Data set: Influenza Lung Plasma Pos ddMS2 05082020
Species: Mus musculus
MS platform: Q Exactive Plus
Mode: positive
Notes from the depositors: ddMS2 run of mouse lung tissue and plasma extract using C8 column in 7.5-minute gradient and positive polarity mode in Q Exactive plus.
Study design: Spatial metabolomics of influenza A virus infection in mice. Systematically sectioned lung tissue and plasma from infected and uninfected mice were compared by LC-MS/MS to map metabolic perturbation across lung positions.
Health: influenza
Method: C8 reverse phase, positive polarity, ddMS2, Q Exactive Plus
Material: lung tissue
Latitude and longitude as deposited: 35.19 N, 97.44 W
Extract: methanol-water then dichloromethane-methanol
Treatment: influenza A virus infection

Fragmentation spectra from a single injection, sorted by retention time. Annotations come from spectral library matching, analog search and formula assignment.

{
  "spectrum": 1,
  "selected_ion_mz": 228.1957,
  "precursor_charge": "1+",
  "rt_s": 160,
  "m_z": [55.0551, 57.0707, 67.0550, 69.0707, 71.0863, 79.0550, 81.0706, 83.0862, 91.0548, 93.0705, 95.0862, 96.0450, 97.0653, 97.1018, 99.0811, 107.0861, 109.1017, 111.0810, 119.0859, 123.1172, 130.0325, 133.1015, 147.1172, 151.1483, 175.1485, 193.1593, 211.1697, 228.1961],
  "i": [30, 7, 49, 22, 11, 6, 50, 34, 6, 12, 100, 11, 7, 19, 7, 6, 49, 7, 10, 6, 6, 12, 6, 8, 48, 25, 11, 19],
  "assignment": ["C4H7+", "C4H9+", "C5H7+", "C5H9+", "C5H11+", "C6H7+", "C6H9+", "C6H11+", "C7H7+", "C7H9+", "C7H11+", "", "C6H9O+", "C7H13+", "C6H11O+", "C8H11+", "C8H13+", "C7H11O+", "C9H11+", "C9H15+", "", "C10H13+ loss of C3H13NO2", "C11H15+ loss of C2H11NO2", "C11H19+ loss of C2H7NO2", "C13H19+ loss of 2 H2O + NH3", "C13H21O+ loss of H2O + NH3", "C13H23O2+ loss of NH3", "C13H26NO2+ precursor"]
}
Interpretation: The ion is C13H26NO2+.

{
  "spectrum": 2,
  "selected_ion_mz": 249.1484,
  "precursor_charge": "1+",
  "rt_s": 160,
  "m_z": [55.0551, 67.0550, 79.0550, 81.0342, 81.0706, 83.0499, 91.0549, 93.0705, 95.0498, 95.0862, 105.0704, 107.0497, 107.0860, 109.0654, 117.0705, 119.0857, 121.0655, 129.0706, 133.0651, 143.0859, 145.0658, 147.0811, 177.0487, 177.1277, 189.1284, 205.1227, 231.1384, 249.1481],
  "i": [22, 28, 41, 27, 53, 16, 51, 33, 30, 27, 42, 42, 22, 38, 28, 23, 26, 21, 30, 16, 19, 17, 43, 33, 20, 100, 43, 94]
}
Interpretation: Unassigned.

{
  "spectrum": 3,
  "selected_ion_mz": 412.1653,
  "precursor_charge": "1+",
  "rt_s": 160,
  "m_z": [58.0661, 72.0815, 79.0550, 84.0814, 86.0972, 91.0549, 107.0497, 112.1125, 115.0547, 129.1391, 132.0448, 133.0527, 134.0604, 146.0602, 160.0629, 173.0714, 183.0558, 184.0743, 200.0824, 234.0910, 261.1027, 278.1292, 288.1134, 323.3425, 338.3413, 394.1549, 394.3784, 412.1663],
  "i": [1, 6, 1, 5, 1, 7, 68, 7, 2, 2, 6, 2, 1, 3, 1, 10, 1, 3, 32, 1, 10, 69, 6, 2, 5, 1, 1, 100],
  "assignment": ["", "", "", "", "", "C7H7+", "C7H7O+", "", "", "", "", "", "", "", "", "", "", "", "C11H10N3O+", "", "C17H13N2O+", "C17H16N3O+", "C18H14N3O+", "", "", "C25H20N3O2+ loss of H2O", "", "C25H22N3O3+ precursor"]
}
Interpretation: Tentative: Coelenteramide (C25H21N3O3, [M+H]+), O=C(Cc1ccc(O)cc1)Nc1ncc(-c2ccc(O)cc2)nc1Cc1ccccc1, or a close isomer.

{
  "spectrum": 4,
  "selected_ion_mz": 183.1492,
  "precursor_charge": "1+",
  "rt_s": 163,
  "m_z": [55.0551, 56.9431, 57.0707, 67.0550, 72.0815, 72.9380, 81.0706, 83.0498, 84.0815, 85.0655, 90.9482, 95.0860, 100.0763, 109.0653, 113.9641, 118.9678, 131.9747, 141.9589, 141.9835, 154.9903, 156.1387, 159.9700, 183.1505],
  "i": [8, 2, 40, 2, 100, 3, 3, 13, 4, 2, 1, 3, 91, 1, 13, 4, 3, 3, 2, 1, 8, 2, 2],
  "assignment": ["C4H7+", "", "C4H9+", "", "C4H10N+", "", "", "C5H7O+", "", "", "", "", "C5H10NO+ loss of C5H9N", "", "", "", "", "", "", "", "C9H18NO+ loss of HCN", "", "C10H19N2O+ precursor"]
}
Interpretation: The ion is C10H19N2O+.

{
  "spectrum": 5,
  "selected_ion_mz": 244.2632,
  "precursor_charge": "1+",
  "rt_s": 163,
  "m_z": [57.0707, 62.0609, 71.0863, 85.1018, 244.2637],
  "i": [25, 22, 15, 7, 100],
  "assignment": ["C4H9+", "C2H8NO+", "C5H11+", "C6H13+", "C15H34NO+ precursor"]
}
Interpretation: Likely formula C15H33NO ([M+H]+, ion C15H34NO+).
Chance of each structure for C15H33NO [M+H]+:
2-(tridecan-2-ylamino)ethanol, CCCCCCCCCCCC(C)NCCO (0.16)
other (0.84)

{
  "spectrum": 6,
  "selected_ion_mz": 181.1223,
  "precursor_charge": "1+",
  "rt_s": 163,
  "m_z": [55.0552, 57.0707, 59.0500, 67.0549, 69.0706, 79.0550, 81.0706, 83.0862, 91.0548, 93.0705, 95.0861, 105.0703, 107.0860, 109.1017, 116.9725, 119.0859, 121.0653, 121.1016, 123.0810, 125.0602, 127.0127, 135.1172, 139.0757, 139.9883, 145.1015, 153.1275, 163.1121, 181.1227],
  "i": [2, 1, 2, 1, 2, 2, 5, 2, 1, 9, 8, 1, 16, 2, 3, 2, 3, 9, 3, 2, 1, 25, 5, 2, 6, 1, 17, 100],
  "assignment": ["C4H7+", "C4H9+", "C3H7O+", "C5H7+", "C5H9+", "C6H7+", "C6H9+", "C6H11+ loss of C5H6O2", "C7H7+ loss of C4H10O2", "C7H9+ loss of C4H8O2", "C7H11+ loss of C4H6O2", "C8H9+ loss of C3H8O2", "C8H11+ loss of C3H6O2", "C8H13+ loss of C3H4O2", "", "C9H11+ loss of C2H6O2", "C8H9O+ loss of C3H8O", "C9H13+ loss of C2H4O2", "C8H11O+ loss of C3H6O", "C7H9O2+ loss of C4H8", "", "C10H15+ loss of CH2O2", "C8H11O2+ loss of C3H6", "", "C11H13+ loss of 2 H2O", "C10H17O+ loss of CO", "C11H15O+ loss of H2O", "C11H17O2+ precursor"]
}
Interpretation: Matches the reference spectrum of Dihydroactinidiolide. Formula C11H16O2, ion [M+H]+, structure C1CC(C)(C)C2=CC(=O)OC2(C)C1. (Benzofurans)

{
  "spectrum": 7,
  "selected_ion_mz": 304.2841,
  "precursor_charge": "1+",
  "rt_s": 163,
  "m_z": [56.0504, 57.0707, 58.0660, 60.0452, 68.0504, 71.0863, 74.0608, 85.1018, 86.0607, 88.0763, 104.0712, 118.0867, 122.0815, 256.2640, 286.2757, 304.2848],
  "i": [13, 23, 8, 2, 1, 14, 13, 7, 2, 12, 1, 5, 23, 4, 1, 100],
  "assignment": ["C3H6N+", "C4H9+", "C3H8N+", "C2H6NO+", "C4H6N+", "C5H11+", "C3H8NO+", "C6H13+", "C4H8NO+", "C4H10NO+", "", "C5H12NO2+", "C4H12NO3+", "C16H34NO+ loss of CH4O2", "", "C17H38NO3+ precursor"]
}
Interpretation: The ion is C17H38NO3+. Class: Organonitrogen compounds.

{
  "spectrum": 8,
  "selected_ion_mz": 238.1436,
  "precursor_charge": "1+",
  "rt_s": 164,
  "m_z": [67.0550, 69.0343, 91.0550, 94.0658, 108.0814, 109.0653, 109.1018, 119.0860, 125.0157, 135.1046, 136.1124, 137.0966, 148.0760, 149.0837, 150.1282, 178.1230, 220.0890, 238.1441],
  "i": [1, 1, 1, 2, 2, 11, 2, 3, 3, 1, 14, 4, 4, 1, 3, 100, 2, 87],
  "assignment": ["", "", "", "", "", "C7H9O+", "", "", "", "", "C9H14N+", "C9H13O+", "", "", "", "C11H16NO+ loss of C2H4O2", "", "C13H20NO3+ precursor"]
}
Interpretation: Likely formula C13H19NO3 ([M+H]+, ion C13H20NO3+). Class: Azoles.

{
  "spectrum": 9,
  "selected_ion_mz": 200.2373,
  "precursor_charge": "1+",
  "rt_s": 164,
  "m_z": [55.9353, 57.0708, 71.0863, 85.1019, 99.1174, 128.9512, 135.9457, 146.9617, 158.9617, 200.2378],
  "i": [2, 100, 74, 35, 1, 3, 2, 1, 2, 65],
  "assignment": ["", "C4H9+", "C5H11+", "C6H13+", "", "", "", "", "", "C13H30N+ precursor"]
}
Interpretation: The ion is C13H30N+.

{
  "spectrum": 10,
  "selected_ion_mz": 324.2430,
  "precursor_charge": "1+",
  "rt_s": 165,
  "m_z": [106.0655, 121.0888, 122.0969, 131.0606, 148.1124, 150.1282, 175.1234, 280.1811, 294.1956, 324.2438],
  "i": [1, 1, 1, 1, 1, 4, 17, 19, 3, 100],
  "assignment": ["C7H8N+", "", "C8H12N+", "C8H7N2+", "", "C10H16N+", "C11H15N2+", "C18H22N3+ loss of C3H8", "", "C21H30N3+ precursor"]
}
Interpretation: The ion is C21H30N3+. Class: Benzene and substituted derivatives.

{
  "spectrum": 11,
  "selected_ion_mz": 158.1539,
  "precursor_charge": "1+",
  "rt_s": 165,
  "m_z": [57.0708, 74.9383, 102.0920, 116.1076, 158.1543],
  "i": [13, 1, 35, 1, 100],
  "assignment": ["C4H9+", "", "C5H12NO+ loss of C4H8", "", "C9H20NO+ precursor"]
}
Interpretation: Likely formula C9H19NO ([M+H]+, ion C9H20NO+).

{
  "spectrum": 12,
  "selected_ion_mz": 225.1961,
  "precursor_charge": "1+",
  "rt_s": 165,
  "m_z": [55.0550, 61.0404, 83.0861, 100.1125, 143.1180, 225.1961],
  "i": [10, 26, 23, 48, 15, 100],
  "assignment": ["C4H7+", "", "C6H11+ from *C1CCCCC1", "C6H14N+ from *NC1CCCCC1", "C7H15N2O+ from *NC(=O)NC1CCCCC1", "C13H25N2O+ precursor"]
}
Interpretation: Putatively Dicyclohexylurea (C13H24N2O, [M+H]+): O=C(NC1CCCCC1)NC1CCCCC1. Belongs to Organic acids and derivatives / Organic carbonic acids and derivatives.

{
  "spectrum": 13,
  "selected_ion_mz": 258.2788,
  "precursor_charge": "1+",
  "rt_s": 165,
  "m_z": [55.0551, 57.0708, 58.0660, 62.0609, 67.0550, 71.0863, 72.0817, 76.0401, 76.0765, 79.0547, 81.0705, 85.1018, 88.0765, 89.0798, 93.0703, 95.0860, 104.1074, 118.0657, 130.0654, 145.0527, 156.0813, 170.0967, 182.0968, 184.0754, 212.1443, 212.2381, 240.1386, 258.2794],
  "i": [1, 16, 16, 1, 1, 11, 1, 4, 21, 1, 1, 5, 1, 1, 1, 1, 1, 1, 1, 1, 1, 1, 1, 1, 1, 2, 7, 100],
  "assignment": ["", "C4H9+", "C3H8N+", "", "C5H7+", "C5H11+", "", "", "C3H10NO+", "", "C6H9+", "C6H13+", "C4H10NO+", "", "", "C7H11+", "", "", "", "", "", "", "", "", "", "C14H30N+ loss of C2H6O", "", "C16H36NO+ precursor"]
}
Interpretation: Likely formula C16H35NO ([M+H]+, ion C16H36NO+).

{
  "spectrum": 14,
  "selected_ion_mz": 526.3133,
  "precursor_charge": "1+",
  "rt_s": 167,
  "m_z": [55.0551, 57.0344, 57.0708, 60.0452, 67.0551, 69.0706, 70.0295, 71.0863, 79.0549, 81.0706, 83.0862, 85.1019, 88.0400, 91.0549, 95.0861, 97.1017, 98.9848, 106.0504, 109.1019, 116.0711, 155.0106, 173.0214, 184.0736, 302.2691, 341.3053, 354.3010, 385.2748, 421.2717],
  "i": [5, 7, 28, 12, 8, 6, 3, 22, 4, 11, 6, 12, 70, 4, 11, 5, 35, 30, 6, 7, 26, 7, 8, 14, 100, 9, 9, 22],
  "assignment": ["C4H7+", "C3H5O+", "C4H9+", "C2H6NO+", "C5H7+", "C5H9+", "", "C5H11+", "", "C6H9+", "C6H11+", "C6H13+", "C3H6NO2+", "C7H7+", "C7H11+", "C7H13+", "H4O4P+", "C3H8NO3+", "C8H13+", "C5H10NO2+", "C3H8O5P+", "C3H10O6P+", "C5H15NO4P+", "C17H36NO3+", "C21H41O3+", "C21H40NO3+", "C18H42O6P+", "C21H42O6P+"]
}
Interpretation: Lipid LPS 18:0 (C24H48NO9P, [M+H]+); chains and positions are not fixed.

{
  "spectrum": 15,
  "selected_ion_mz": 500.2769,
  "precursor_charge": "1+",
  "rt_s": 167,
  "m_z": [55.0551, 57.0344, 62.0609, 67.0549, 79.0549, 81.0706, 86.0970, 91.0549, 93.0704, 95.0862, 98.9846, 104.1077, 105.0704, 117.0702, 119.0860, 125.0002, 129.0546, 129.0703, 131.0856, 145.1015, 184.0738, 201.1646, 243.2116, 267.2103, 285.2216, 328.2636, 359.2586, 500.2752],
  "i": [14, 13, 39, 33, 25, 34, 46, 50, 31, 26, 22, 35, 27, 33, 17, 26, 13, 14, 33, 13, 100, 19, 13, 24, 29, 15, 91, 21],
  "assignment": ["C4H7+", "C3H5O+", "C2H8NO+", "C5H7+", "C6H7+", "C6H9+", "C5H12N+", "C7H7+", "C7H9+", "C7H11+", "H4O4P+", "C5H14NO+", "C8H9+", "C9H9+", "C9H11+", "C2H6O4P+", "C6H9O3+", "C10H9+", "C10H11+", "C11H13+", "C5H15NO4P+", "C15H21+", "C18H27+", "C13H32O3P+", "C20H29O+", "C22H34NO+", "C23H35O3+", "C25H43NO7P+ precursor"]
}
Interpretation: The ion is C25H43NO7P+. Class: Glycerophospholipids.

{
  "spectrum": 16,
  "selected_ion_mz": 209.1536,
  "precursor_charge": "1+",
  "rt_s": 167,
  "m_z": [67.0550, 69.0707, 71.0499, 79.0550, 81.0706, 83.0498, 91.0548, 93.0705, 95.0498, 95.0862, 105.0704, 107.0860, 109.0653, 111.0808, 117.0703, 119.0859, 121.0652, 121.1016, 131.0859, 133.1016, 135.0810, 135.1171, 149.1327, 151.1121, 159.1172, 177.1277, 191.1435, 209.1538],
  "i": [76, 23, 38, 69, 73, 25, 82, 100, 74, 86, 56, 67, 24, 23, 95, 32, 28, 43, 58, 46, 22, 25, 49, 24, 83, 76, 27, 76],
  "assignment": ["C5H7+", "C5H9+", "C4H7O+", "C6H7+", "C6H9+", "C5H7O+", "C7H7+", "C7H9+", "C6H7O+", "C7H11+", "C8H9+", "C8H11+", "C7H9O+", "C7H11O+ loss of C6H10O", "", "C9H11+ loss of C4H10O2", "C8H9O+ loss of C5H12O", "C9H13+ loss of C4H8O2", "C10H11+ loss of C3H10O2", "C10H13+ loss of C3H8O2", "C9H11O+ loss of C4H10O", "C10H15+ loss of C3H6O2", "C11H17+ loss of C2H4O2", "C10H15O+ loss of C3H6O", "C12H15+ loss of CH6O2", "C12H17O+ loss of CH4O", "C13H19O+ loss of H2O", "C13H21O2+ precursor"]
}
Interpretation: The ion is C13H21O2+.

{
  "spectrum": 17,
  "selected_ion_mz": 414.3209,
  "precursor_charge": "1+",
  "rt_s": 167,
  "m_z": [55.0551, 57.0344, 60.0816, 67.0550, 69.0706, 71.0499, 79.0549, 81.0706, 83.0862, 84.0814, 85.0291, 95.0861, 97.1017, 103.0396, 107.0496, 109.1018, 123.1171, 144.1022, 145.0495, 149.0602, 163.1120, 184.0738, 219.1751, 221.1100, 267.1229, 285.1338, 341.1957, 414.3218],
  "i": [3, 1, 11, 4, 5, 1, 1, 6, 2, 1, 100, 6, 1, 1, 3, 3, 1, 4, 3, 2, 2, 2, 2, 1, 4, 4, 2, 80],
  "assignment": ["", "", "C3H10N+", "", "C5H9+", "", "", "C6H9+", "", "", "C4H5O2+", "C7H11+", "", "", "", "", "", "", "", "", "", "", "", "", "", "", "", "C23H44NO5+ precursor"]
}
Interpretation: Fragments are those of a acylcarnitine. Mass fits CAR 16:1;O, C23H43NO5, as [M+H]+.

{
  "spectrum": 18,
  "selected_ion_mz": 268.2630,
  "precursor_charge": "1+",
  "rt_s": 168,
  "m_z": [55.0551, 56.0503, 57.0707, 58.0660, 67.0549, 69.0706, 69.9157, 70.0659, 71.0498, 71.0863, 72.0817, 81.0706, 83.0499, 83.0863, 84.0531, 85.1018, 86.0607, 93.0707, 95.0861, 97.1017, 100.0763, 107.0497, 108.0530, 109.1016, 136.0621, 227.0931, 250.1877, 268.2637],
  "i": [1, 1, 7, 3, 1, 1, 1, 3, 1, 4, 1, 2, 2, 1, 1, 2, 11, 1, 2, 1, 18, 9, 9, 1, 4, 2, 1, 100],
  "assignment": ["C4H7+", "C3H6N+", "C4H9+", "C3H8N+", "C5H7+", "C5H9+", "", "C4H8N+", "C4H7O+", "C5H11+", "C4H10N+", "C6H9+", "C5H7O+", "C6H11+", "", "C6H13+", "C4H8NO+", "", "C7H11+", "", "C5H10NO+", "", "", "C8H13+", "", "", "", "C17H34NO+ precursor"]
}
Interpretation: The ion is C17H34NO+.

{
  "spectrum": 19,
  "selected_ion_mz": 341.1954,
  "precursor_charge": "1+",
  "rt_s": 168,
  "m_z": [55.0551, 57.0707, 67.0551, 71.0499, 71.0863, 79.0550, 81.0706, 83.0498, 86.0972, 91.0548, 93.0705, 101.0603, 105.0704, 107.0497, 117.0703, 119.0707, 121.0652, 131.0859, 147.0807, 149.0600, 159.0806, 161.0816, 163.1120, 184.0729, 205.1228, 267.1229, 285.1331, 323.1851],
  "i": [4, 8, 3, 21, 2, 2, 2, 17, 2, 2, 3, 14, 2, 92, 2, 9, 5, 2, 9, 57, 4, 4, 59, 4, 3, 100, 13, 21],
  "assignment": ["C4H7+", "C4H9+", "", "C4H7O+", "", "", "", "C5H7O+", "", "", "", "C5H9O2+", "", "C7H7O+", "", "C5H11O3+", "C8H9O+", "", "C10H11O+", "C9H9O2+", "", "", "C11H15O+", "", "", "C14H19O5+ loss of C4H10O", "", ""]
}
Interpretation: The ion is C18H29O6+. Class: Benzene and substituted derivatives.

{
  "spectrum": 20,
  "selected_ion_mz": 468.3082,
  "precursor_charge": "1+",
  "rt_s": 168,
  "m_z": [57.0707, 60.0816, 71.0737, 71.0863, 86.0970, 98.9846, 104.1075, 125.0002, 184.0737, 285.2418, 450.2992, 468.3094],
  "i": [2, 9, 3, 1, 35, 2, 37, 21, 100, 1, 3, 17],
  "assignment": ["", "C3H10N+", "", "", "C5H12N+", "", "C5H14NO+", "C2H6O4P+", "C5H15NO4P+", "", "", "C22H47NO7P+ precursor"]
}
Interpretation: Lipid: LPC 14:0 (C22H46NO7P, [M+H]+).

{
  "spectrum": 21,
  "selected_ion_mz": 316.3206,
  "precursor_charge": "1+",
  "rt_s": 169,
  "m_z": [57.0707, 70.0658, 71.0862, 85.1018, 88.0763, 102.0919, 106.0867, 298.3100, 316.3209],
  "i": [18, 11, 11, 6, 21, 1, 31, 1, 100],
  "assignment": ["C4H9+", "", "C5H11+", "C6H13+", "", "", "", "", "C19H42NO2+ precursor"]
}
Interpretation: The ion is C19H42NO2+.

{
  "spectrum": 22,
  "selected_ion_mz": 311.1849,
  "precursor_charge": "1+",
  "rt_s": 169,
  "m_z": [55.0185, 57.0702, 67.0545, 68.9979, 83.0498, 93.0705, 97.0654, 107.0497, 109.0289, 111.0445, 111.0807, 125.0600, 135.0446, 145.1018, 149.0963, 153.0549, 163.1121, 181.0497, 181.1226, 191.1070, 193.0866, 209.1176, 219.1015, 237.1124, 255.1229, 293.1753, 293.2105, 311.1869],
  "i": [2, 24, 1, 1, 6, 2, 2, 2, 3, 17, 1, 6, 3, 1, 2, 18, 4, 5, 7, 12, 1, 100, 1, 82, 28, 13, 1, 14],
  "assignment": ["", "C4H9+", "", "", "C5H7O+", "", "", "", "", "C6H7O2+", "", "C7H9O2+", "", "", "", "C8H9O3+", "", "C9H9O4+", "C11H17O2+", "C12H15O2+", "", "C12H17O3+", "", "C13H17O4+ loss of C4H10O", "C13H19O5+ loss of C4H8", "C17H25O4+ loss of H2O", "", "C17H27O5+ precursor"]
}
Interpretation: The ion is C17H27O5+.
